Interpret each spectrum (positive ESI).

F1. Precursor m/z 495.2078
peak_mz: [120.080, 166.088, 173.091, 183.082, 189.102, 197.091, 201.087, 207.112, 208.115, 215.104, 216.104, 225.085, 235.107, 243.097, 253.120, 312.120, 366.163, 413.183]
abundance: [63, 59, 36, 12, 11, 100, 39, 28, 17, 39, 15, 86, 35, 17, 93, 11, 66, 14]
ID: Ion C22H31N4O9+, likely [M+H]+ of C22H30N4O9; structure open. Class: Carboxylic acids and derivatives. Eluted at 2.9 min.
Candidates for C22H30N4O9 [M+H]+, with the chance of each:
NC(CCC(=O)O)C(=O)N1CC(O)CC1C(=O)NC(CO)C(=O)NC(Cc1ccccc1)C(=O)O (in silico) 12%
other 88%
Annotated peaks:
120.080 = C8H10N+
166.088 = C9H12NO2+
173.091 = C7H13N2O3+
189.102 = C11H13N2O+
197.091 = C9H13N2O3+
201.087 = C8H13N2O4+
207.112 = C11H15N2O2+
225.085 = C10H13N2O4+
235.107 = C12H15N2O3+
243.097 = C10H15N2O5+
366.163 = C17H24N3O6+

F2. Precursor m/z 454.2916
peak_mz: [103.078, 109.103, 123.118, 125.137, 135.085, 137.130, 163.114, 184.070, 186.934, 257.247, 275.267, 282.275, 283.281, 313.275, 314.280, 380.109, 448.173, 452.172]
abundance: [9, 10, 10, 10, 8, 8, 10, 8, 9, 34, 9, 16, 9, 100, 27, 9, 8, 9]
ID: The ion is C21H45NO7P+. Class: Glycerophospholipids. Eluted at 6.1 min.
Annotated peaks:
123.118 = C9H15+
137.130 = C10H17+
257.247 = C16H33O2+
282.275 = C18H36NO+
313.275 = C19H37O3+

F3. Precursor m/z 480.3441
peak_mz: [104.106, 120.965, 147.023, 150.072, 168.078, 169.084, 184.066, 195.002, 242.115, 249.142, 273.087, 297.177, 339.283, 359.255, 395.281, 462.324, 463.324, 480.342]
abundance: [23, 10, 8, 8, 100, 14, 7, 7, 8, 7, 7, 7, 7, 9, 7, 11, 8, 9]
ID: The ion is C24H51NO6P+. Class: Glycerophospholipids. Eluted at 6.2 min.
Annotated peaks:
104.106 = C5H14NO+
480.342 = C24H51NO6P+ precursor

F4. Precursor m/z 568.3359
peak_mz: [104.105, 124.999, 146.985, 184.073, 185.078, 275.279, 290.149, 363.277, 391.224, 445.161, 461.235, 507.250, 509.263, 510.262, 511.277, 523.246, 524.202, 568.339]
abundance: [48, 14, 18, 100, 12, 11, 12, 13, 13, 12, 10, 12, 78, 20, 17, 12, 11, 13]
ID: The ion is C28H52NNaO7P+. This ion alone may not settle the call. Eluted at 6.3 min.
Annotated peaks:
104.105 = C5H14NO+
146.985 = C4H4O4P+
509.263 = C25H43NaO7P+ (C3H9N lost)
510.262 = C24H42NNaO7P+ (C4H10 lost)
511.277 = C25H45NaO7P+ (C3H7N lost)
568.339 = C28H52NNaO7P+ precursor

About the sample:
Study organism: Scleractinia
Instrument: maXis
Preparation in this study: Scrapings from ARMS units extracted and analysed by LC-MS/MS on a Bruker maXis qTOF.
Method: maXis qTOF LC-MS
Setting: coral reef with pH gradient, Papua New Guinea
Material: ARMS unit scrapings
Title: Papua New Guinea pH gradient ARMS
Tags: marine, coral, ARMS
